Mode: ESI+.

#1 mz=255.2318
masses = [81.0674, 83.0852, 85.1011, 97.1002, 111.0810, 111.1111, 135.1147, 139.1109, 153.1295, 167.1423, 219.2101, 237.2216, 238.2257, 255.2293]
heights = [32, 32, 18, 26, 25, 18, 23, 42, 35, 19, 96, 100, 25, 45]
The ion is C16H31O2+. Eluted at 421 s.
Peak assignments: 83.0852 C6H11+; 85.1011 C6H13+; 97.1002 C7H13+; 111.0810 C7H11O+; 139.1109 C9H15O+; 167.1423 C11H19O+ loss of C5H12O; 219.2101 C16H27+ loss of 2 H2O; 237.2216 C16H29O+ loss of H2O; 255.2293 C16H31O2+ (precursor)

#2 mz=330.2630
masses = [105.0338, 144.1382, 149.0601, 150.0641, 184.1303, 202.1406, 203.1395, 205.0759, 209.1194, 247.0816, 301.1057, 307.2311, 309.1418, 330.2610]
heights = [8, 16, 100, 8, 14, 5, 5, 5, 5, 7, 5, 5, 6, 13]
The ion is C18H36NO4+. Eluted at 225 s.
Peak assignments: 105.0338 C7H5O+; 144.1382 C8H18NO+; 149.0601 C9H9O2+; 330.2610 C18H36NO4+ (precursor)

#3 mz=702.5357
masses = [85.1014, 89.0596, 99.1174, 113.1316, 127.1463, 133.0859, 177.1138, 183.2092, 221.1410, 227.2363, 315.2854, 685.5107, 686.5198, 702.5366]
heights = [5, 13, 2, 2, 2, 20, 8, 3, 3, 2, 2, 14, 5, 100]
The ion is C35H76NO12+. Eluted at 395 s.
Peak assignments: 85.1014 C6H13+; 89.0596 C4H9O2+; 99.1174 C7H15+; 113.1316 C8H17+; 133.0859 C6H13O3+; 177.1138 C11H15NO+•; 221.1410 C13H19NO2+•; 227.2363 C15H31O+; 685.5107 C35H73O12+ loss of NH3; 702.5366 C35H76NO12+ (precursor)

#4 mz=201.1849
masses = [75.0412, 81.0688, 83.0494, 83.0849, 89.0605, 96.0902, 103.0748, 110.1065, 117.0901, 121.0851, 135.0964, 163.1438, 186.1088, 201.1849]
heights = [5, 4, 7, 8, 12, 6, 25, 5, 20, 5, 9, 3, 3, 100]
The ion is C12H25O2+. Eluted at 369 s.
Peak assignments: 81.0688 C6H9+; 83.0494 C5H7O+; 83.0849 C6H11+; 103.0748 C5H11O2+ loss of C7H14; 117.0901 C6H13O2+ loss of C6H12; 201.1849 C12H25O2+ (precursor)

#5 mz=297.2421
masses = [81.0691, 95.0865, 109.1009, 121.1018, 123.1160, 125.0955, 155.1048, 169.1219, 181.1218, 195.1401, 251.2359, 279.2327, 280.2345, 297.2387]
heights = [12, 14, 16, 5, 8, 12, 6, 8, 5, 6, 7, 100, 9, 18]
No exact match. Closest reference: FA 18:2 ([M+H-H2O]+ 263.2369), shifted by +34.0055 (+H2O2). That gives C18H33O3+. The formula is firmer than the structure. Eluted at 370 s.
Peak assignments: 81.0691 C6H9+; 95.0865 C7H11+; 109.1009 C8H13+; 121.1018 C9H13+; 123.1160 C9H15+; 125.0955 C8H13O+; 169.1219 C10H17O2+; 181.1218 C11H17O2+; 279.2327 C18H31O2+ loss of H2O

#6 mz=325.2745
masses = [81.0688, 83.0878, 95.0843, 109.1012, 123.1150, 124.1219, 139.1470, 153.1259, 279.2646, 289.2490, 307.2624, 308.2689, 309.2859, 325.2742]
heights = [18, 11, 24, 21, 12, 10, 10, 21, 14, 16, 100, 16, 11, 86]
The ion is C20H37O3+. Eluted at 409 s.
Peak assignments: 81.0688 C6H9+; 109.1012 C8H13+; 139.1470 C10H19+; 307.2624 C20H35O2+ loss of H2O; 325.2742 C20H37O3+ (precursor)

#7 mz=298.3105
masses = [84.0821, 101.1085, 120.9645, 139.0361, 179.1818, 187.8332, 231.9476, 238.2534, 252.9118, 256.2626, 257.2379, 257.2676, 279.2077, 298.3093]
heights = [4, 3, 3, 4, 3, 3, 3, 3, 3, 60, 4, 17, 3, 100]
Likely formula C19H39NO ([M+H]+, ion C19H40NO+). Eluted at 471 s.
Peak assignments: 238.2534 C16H32N+ loss of C3H8O; 256.2626 C16H34NO+ loss of C3H6; 298.3093 C19H40NO+ (precursor)
Structure candidates for C19H39NO [M+H]+, most likely first: Hexadecanoic acid propylamide, CCCCCCCCCCCCCCCC(=O)NCCC, p=19%; Palmitoylisopropylamide, CCCCCCCCCCCCCCCC(=O)NC(C)C, p=4%; not listed, p=77%

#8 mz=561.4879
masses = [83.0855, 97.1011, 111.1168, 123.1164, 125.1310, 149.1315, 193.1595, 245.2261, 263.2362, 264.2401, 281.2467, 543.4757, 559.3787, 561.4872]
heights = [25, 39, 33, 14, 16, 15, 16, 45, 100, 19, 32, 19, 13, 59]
The ion is C36H65O4+. Eluted at 431 s.
Peak assignments: 83.0855 C6H11+; 97.1011 C7H13+; 111.1168 C8H15+; 123.1164 C9H15+; 149.1315 C11H17+; 193.1595 C13H21O+; 245.2261 C18H29+; 263.2362 C18H31O+; 281.2467 C18H33O2+; 543.4757 C36H63O3+ loss of H2O; 561.4872 C36H65O4+ (precursor)

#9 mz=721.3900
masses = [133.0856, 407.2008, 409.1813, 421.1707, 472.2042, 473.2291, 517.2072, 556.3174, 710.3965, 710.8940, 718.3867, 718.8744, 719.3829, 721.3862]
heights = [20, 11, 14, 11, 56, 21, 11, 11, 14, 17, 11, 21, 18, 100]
No annotation. Eluted at 200 s.

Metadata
Sample origin: Homo sapiens
Mass spectrometer: maXis
Study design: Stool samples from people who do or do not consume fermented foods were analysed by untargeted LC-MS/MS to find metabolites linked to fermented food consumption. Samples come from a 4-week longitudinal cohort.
Material: feces
Study: Danone fermentation study
Keywords: fecal, fermentation, fermented foods
